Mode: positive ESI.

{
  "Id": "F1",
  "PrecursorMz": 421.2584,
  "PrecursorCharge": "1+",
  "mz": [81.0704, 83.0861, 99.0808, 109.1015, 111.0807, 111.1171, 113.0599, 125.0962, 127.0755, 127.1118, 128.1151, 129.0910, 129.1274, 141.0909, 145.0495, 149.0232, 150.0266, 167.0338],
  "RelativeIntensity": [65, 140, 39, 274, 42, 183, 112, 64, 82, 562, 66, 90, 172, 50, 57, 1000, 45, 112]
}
Ion formula C24H37O6+; adduct and structure open. Confidence 0.94. RT 5.1 min.
Fragment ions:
m/z 81.0704 C6H9+
m/z 83.0861 C6H11+
m/z 109.1015 C8H13+
m/z 111.0807 C7H11O+
m/z 111.1171 C8H15+
m/z 113.0599 C6H9O2+
m/z 127.0755 C7H11O2+
m/z 127.1118 C8H15O+
m/z 129.0910 C7H13O2+
m/z 129.1274 C8H17O+
m/z 141.0909 C8H13O2+
m/z 145.0495 C6H9O4+
m/z 167.0338 C8H7O4+

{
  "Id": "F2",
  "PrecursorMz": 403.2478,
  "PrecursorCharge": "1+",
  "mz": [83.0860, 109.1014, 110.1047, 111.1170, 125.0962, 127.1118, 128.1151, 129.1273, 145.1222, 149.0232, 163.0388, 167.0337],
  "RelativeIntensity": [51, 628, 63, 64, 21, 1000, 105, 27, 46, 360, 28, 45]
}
Ion formula probably C24H35O5+. Another ion of the same compound would help confirm this. Confidence 0.88. RT 5.3 min.
Fragment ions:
m/z 83.0860 C6H11+
m/z 109.1014 C8H13+
m/z 111.1170 C8H15+
m/z 127.1118 C8H15O+
m/z 145.1222 C8H17O2+
m/z 167.0337 C8H7O4+

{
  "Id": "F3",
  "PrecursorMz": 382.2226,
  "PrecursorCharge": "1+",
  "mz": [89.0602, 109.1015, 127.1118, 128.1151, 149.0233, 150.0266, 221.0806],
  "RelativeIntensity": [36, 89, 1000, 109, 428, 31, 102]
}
Likely formula C20H28O6 ([M+NH4]+, ion C20H32NO6+). Confidence 0.98. RT 4.8 min.
Fragment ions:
m/z 109.1015 C8H13+
m/z 127.1118 C8H15O+
m/z 221.0806 C12H13O4+

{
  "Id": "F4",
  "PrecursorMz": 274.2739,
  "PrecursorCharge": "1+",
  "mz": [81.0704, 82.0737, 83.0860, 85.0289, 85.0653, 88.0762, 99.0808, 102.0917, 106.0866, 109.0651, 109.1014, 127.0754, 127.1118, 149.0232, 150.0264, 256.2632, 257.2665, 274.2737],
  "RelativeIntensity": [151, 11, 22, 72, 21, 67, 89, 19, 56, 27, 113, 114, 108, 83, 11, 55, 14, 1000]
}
Ion formula C16H36NO2+; adduct and structure open. Confidence 1.00. RT 4.4 min.
Fragment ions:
m/z 81.0704 C6H9+
m/z 83.0860 C6H11+
m/z 85.0653 C5H9O+
m/z 99.0808 C6H11O+
m/z 109.1014 C8H13+
m/z 127.1118 C8H15O+
m/z 256.2632 C16H34NO+
m/z 274.2737 C16H36NO2+ (precursor)

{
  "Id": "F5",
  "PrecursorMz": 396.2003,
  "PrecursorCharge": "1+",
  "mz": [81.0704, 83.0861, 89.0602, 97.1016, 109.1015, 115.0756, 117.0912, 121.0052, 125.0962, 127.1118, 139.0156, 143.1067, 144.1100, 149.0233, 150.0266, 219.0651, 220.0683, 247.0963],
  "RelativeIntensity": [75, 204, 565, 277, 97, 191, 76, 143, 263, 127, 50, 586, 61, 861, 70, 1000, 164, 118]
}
Likely formula C20H26O7 ([M+NH4]+, ion C20H30NO7+). Confidence 0.93. RT 4.9 min.
Fragment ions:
m/z 81.0704 C6H9+
m/z 83.0861 C6H11+
m/z 89.0602 C4H9O2+
m/z 97.1016 C7H13+
m/z 109.1015 C8H13+
m/z 115.0756 C6H11O2+
m/z 117.0912 C6H13O2+
m/z 127.1118 C8H15O+
m/z 143.1067 C8H15O2+
m/z 219.0651 C12H11O4+
m/z 247.0963 C14H15O4+

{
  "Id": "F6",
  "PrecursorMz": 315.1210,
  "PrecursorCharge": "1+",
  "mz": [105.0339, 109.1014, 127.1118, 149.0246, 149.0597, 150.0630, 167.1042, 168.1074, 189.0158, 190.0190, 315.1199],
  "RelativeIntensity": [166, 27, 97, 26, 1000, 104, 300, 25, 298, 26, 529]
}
Not annotated. RT 5.8 min.

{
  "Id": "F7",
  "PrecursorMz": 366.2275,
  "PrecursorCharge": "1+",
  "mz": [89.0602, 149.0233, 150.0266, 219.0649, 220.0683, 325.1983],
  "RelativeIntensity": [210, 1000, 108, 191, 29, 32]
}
Likely formula C20H28O5 ([M+NH4]+, ion C20H32NO5+). Class: Benzene and substituted derivatives. Confidence 0.93. RT 5.5 min.

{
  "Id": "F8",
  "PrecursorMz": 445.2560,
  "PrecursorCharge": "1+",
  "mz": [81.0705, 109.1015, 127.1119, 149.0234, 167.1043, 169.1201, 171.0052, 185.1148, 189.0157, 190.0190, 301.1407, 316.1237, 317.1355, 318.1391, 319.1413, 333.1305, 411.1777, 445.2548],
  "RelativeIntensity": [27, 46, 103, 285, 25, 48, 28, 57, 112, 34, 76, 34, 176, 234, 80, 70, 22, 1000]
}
Ion formula C24H38NaO6+; adduct and structure open. Confidence 0.92. RT 5.4 min.
Fragment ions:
m/z 81.0705 C6H9+
m/z 109.1015 C8H13+
m/z 127.1119 C8H15O+
m/z 167.1043 C8H16NaO2+
m/z 169.1201 C8H18NaO2+
m/z 185.1148 C8H18NaO3+
m/z 189.0157 C8H6NaO4+
m/z 301.1407 C16H22NaO4+
m/z 317.1355 C16H22NaO5+
m/z 333.1305 C16H22NaO6+
m/z 445.2548 C24H38NaO6+ (precursor)

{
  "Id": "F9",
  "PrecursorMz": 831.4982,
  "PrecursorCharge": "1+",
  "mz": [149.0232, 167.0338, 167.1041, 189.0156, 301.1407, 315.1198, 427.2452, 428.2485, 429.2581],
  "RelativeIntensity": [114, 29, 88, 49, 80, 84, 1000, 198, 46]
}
Ion formula C48H72NaO10+; adduct and structure open. Class: Benzene and substituted derivatives. Confidence 0.99. RT 5.7 min.
Fragment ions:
m/z 167.1041 C8H16NaO2+
m/z 189.0156 C8H6NaO4+
m/z 301.1407 C16H22NaO4+
m/z 315.1198 C16H20NaO5+
m/z 427.2452 C24H36NaO5+
m/z 429.2581 C33H33+

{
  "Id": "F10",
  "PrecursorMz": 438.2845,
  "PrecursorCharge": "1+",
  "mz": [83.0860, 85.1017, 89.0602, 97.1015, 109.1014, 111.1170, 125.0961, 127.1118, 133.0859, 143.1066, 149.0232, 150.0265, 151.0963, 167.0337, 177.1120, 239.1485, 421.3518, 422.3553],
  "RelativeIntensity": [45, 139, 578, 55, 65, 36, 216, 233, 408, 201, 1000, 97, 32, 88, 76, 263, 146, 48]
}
Ion formula C24H40NO6+; adduct and structure open. Class: Benzene and substituted derivatives. Confidence 0.95. RT 5.6 min.
Fragment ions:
m/z 83.0860 C6H11+
m/z 85.1017 C6H13+
m/z 97.1015 C7H13+
m/z 109.1014 C8H13+
m/z 127.1118 C8H15O+
m/z 143.1066 C8H15O2+
m/z 167.0337 C8H7O4+
m/z 239.1485 C10H23O6+

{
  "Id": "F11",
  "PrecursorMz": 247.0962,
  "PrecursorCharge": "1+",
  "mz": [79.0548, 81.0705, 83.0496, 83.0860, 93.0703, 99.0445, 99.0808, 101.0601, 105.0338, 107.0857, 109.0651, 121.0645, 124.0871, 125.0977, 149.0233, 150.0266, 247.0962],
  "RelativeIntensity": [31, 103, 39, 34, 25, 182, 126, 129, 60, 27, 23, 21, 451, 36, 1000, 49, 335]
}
Likely formula C14H14O4 ([M+H]+, ion C14H15O4+). Confidence 0.91. RT 4.0 min.
Structure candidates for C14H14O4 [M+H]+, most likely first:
0.20 Phthalofyne, C#CC(C)(CC)OC(=O)c1ccccc1C(=O)O
0.09 spiro[2,4-benzodioxepine-3,1'-cyclohexane]-1,5-dione, O=C1OC2(CCCCC2)OC(=O)c2ccccc21
0.06 O=C1OC2(CCCCC2)OC(=O)c2ccc1cc2
0.65 not listed
Fragment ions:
m/z 81.0705 C6H9+
m/z 99.0445 C5H7O2+
m/z 99.0808 C6H11O+
m/z 101.0601 C5H9O2+
m/z 105.0338 C7H5O+
m/z 247.0962 C14H15O4+ (precursor)

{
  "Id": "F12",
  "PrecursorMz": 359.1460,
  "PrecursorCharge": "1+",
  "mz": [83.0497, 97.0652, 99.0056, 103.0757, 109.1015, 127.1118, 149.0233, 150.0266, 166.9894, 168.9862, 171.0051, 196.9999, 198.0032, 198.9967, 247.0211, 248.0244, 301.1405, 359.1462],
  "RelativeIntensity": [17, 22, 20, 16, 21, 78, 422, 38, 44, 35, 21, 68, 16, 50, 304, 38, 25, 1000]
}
Likely formula C18H24O6 ([M+Na]+, ion C18H24NaO6+). Confidence 0.99. RT 5.2 min.
Structure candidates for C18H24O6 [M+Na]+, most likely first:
0.11 CCCCC(CC)COC(=O)c1ccccc1C(=O)OCC(=O)O (in silico)
0.08 CCCCCCCCOC(=O)c1ccccc1C(=O)OCC(=O)O (in silico)
0.04 Butylphthalyl butylglycolate, CCCCOC(=O)COC(=O)c1ccccc1C(=O)OCCCC
0.77 not listed
Fragment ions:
m/z 83.0497 C5H7O+
m/z 97.0652 C6H9O+
m/z 99.0056 C2H4NaO3+
m/z 109.1015 C8H13+
m/z 127.1118 C8H15O+
m/z 247.0211 C10H8NaO6+
m/z 301.1405 C16H22NaO4+
m/z 359.1462 C18H24NaO6+ (precursor)

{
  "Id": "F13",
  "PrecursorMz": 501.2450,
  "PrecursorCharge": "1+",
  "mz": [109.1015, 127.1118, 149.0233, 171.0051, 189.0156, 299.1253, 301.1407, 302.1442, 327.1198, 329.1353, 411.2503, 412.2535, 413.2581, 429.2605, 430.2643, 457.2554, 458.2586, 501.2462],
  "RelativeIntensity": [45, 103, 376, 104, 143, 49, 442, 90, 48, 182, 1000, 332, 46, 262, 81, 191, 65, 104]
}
Likely formula C26H38O8 ([M+Na]+, ion C26H38NaO8+). Confidence 0.96. RT 5.6 min.
Fragment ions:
m/z 109.1015 C8H13+
m/z 127.1118 C8H15O+
m/z 189.0156 C8H6NaO4+
m/z 299.1253 C16H20NaO4+
m/z 301.1407 C16H22NaO4+
m/z 327.1198 C17H20NaO5+
m/z 329.1353 C17H22NaO5+
m/z 411.2503 C24H36NaO4+
m/z 429.2605 C24H38NaO5+
m/z 457.2554 C25H38NaO6+
m/z 501.2462 C26H38NaO8+ (precursor)

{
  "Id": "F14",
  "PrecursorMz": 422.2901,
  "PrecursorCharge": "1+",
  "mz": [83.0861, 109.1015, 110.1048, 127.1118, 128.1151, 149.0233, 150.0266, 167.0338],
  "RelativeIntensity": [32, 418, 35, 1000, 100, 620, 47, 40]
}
Ion formula probably C24H40NO5+. Confidence 0.86. RT 5.7 min.
Fragment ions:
m/z 109.1015 C8H13+
m/z 127.1118 C8H15O+

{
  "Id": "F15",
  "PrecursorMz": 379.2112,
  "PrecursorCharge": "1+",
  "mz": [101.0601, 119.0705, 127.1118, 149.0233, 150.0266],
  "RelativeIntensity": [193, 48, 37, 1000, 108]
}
Likely formula C21H30O6 ([M+H]+, ion C21H31O6+). Confidence 0.97. RT 5.4 min.
Structure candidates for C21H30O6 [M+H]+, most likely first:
0.10 CCCCCCCCOC(=O)c1ccccc1C(=O)OCCCCC(=O)O (in silico)
0.90 not listed
Fragment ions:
m/z 101.0601 C5H9O2+
m/z 119.0705 C5H11O3+

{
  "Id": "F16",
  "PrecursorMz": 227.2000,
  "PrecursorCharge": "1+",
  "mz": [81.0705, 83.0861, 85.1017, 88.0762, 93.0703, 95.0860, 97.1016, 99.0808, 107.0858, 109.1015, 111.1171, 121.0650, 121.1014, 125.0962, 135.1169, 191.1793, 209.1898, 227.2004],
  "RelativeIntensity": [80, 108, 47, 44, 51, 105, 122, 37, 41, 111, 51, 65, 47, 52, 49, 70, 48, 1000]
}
Likely formula C14H26O2 ([M+H]+, ion C14H27O2+). Confidence 0.94. RT 5.5 min.
Structure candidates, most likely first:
0.25 delta-Tetradecalactone, CCCCCCCCCC1CCCC(=O)O1 as [M+H]+
0.07 gamma-Tetradecalactone, CCCCCCCCCCC1CCC(=O)O1 as [M+H]+
0.06 hydroxytetradecanoate, CCCCCCCCCCCC(O)CC(=O)O as [M+H-H2O]+
0.62 not listed
Fragment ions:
m/z 81.0705 C6H9+
m/z 83.0861 C6H11+
m/z 85.1017 C6H13+
m/z 93.0703 C7H9+
m/z 95.0860 C7H11+
m/z 97.1016 C7H13+
m/z 99.0808 C6H11O+
m/z 107.0858 C8H11+
m/z 109.1015 C8H13+
m/z 111.1171 C8H15+
m/z 121.1014 C9H13+
m/z 191.1793 C14H23+
m/z 209.1898 C14H25O+
m/z 227.2004 C14H27O2+ (precursor)

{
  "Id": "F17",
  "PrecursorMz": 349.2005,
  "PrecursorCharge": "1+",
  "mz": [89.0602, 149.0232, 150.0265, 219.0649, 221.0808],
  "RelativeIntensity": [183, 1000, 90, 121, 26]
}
Likely formula C20H28O5 ([M+H]+, ion C20H29O5+). Confidence 0.99. RT 5.5 min.
Fragment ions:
m/z 219.0649 C12H11O4+

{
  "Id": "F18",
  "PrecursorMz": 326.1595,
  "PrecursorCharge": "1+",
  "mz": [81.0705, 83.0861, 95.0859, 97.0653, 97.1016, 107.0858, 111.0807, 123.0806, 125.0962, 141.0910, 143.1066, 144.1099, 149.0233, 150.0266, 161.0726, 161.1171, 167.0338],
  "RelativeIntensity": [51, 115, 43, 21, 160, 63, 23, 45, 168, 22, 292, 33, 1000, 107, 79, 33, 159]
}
Likely formula C16H20O6 ([M+NH4]+, ion C16H24NO6+). Confidence 0.99. RT 4.1 min.
Fragment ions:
m/z 81.0705 C6H9+
m/z 83.0861 C6H11+
m/z 95.0859 C7H11+
m/z 97.1016 C7H13+
m/z 107.0858 C8H11+
m/z 143.1066 C8H15O2+
m/z 167.0338 C8H7O4+

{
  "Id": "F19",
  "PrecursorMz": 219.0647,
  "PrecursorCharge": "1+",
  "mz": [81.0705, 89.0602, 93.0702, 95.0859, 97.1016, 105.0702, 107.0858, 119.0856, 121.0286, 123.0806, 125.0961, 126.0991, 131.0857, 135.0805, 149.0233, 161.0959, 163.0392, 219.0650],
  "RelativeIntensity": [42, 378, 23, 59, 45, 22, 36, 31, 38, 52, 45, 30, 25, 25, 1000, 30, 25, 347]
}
Ion formula C12H11O4+; adduct and structure open. Confidence 0.98. RT 4.0 min.

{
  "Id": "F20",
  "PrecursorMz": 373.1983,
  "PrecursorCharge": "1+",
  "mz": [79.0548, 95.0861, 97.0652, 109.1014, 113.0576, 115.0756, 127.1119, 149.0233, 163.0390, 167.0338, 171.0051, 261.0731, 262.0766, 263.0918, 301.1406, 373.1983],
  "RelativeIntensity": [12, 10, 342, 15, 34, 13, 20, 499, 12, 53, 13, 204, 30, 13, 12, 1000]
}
Likely formula C20H30O5 ([M+Na]+, ion C20H30NaO5+). Class: Benzene and substituted derivatives. Confidence 0.98. RT 5.5 min.
Structure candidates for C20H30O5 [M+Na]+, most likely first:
0.21 CCCCC(CC)COC(=O)c1ccccc1C(=O)OCCCOC
0.08 CCCCCCCCOC(=O)c1ccccc1C(=O)OCCCCO (in silico)
0.06 2-O-(2-ethoxyethyl) 1-O-octyl benzene-1,2-dicarboxylate, CCCCCCCCOC(=O)c1ccccc1C(=O)OCCOCC
0.65 not listed
Fragment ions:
m/z 97.0652 C6H9O+
m/z 113.0576 C4H10NaO2+
m/z 127.1119 C8H15O+
m/z 167.0338 C8H7O4+
m/z 261.0731 C12H14NaO5+
m/z 373.1983 C20H30NaO5+ (precursor)

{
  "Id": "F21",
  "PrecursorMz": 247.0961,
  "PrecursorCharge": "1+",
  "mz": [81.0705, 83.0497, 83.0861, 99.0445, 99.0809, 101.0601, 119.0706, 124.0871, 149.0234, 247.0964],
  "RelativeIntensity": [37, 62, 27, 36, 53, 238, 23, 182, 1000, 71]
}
Ion formula C14H15O4+; adduct and structure open. Confidence 0.93. RT 5.0 min.
Fragment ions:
m/z 83.0497 C5H7O+
m/z 99.0809 C6H11O+
m/z 101.0601 C5H9O2+
m/z 247.0964 C14H15O4+ (precursor)

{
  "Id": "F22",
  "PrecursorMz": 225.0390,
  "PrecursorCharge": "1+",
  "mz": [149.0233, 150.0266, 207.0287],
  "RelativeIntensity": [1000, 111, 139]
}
Likely formula C10H8O6 ([M+H]+, ion C10H9O6+). Confidence 0.82. RT 5.2 min.
Structure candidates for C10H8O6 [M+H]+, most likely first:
0.37 2-(carboxymethoxycarbonyl)benzoic acid, O=C(O)COC(=O)c1ccccc1C(=O)O
0.07 2-(2-hydroxyacetyl)oxycarbonylbenzoic acid, O=C(CO)OC(=O)c1ccccc1C(=O)O
0.56 not listed
Fragment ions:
m/z 207.0287 C10H7O5+

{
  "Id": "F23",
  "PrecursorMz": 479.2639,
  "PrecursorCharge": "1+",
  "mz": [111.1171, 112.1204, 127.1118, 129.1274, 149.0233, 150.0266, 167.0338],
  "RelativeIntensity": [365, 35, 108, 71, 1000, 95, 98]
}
Ion formula C26H39O8+; adduct and structure open. Another ion of the same compound would help confirm this. Confidence 0.96. RT 5.5 min.
Fragment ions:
m/z 111.1171 C8H15+
m/z 127.1118 C8H15O+
m/z 129.1274 C8H17O+
m/z 167.0338 C8H7O4+

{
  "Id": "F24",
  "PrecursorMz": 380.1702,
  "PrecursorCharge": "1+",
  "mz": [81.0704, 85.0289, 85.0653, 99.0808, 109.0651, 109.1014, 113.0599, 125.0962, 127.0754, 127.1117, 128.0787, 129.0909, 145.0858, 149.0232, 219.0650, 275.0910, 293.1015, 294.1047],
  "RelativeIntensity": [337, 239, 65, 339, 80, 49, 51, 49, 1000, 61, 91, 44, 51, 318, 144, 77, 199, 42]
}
Likely formula C19H22O7 ([M+NH4]+, ion C19H26NO7+). Confidence 0.97. RT 4.3 min.
Fragment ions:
m/z 81.0704 C6H9+
m/z 85.0289 C4H5O2+
m/z 85.0653 C5H9O+
m/z 99.0808 C6H11O+
m/z 109.0651 C7H9O+
m/z 109.1014 C8H13+
m/z 113.0599 C6H9O2+
m/z 127.0754 C7H11O2+
m/z 127.1117 C8H15O+
m/z 129.0909 C7H13O2+
m/z 145.0858 C7H13O3+
m/z 219.0650 C12H11O4+
m/z 275.0910 C15H15O5+
m/z 293.1015 C15H17O6+

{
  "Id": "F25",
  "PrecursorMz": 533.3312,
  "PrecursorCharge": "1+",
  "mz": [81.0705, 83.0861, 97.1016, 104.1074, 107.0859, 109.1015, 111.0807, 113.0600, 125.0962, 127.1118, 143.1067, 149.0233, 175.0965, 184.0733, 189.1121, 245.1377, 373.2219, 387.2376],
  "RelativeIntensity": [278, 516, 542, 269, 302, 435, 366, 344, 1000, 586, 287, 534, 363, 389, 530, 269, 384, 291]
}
Level 4: C27H48O10 | [M+H]+. RT 4.5 min.
Fragment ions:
m/z 81.0705 C6H9+
m/z 83.0861 C6H11+
m/z 97.1016 C7H13+
m/z 107.0859 C8H11+
m/z 109.1015 C8H13+
m/z 111.0807 C7H11O+
m/z 113.0600 C6H9O2+
m/z 127.1118 C8H15O+
m/z 143.1067 C8H15O2+
m/z 175.0965 C8H15O4+
m/z 184.0733 C9H12O4+•
m/z 189.1121 C9H17O4+
m/z 245.1377 C12H21O5+
m/z 373.2219 C19H33O7+
m/z 387.2376 C20H35O7+

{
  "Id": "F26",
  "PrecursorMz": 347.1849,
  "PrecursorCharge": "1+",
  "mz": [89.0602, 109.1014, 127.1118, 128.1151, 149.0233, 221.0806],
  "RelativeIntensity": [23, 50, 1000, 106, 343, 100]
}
Ion formula C20H27O5+; adduct and structure open. Confidence 0.99. RT 4.8 min.
Fragment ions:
m/z 109.1014 C8H13+
m/z 127.1118 C8H15O+
m/z 221.0806 C12H13O4+

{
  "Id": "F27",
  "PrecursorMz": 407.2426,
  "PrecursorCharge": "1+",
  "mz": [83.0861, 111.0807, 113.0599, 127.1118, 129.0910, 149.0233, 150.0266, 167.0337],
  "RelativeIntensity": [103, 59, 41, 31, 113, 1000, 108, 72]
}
Likely formula C23H34O6 ([M+H]+, ion C23H35O6+). Confidence 0.99. RT 5.5 min.
Fragment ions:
m/z 83.0861 C6H11+
m/z 111.0807 C7H11O+
m/z 113.0599 C6H9O2+
m/z 129.0910 C7H13O2+
m/z 167.0337 C8H7O4+

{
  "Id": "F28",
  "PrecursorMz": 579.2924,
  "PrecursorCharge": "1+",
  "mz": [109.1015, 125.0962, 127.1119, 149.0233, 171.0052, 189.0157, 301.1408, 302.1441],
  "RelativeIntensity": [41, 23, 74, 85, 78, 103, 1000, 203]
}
Ion formula C32H44NaO8+; adduct and structure open. Confidence 0.91. RT 5.2 min.
Fragment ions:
m/z 109.1015 C8H13+
m/z 127.1119 C8H15O+
m/z 189.0157 C8H6NaO4+
m/z 301.1408 C16H22NaO4+

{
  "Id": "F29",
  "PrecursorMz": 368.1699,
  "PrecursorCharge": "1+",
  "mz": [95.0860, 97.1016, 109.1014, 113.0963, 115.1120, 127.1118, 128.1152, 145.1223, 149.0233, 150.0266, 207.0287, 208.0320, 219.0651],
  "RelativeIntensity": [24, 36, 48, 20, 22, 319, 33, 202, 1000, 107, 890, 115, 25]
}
Likely formula C18H22O7 ([M+NH4]+, ion C18H26NO7+). Confidence 0.91. RT 4.5 min.
Fragment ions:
m/z 109.1014 C8H13+
m/z 127.1118 C8H15O+
m/z 145.1223 C8H17O2+
m/z 207.0287 C10H7O5+

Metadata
Source given for the study: Bike
Instrument: Q Exactive
Preparation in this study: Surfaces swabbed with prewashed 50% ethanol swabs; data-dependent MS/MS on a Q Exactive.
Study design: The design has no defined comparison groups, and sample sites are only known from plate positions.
Setting: bike and helmet surfaces
Material: swab of bike, helmet or lock surface
Extract: 50% ethanol swab
Data set: Wide MS Course Human Habitat Group 1
Accession: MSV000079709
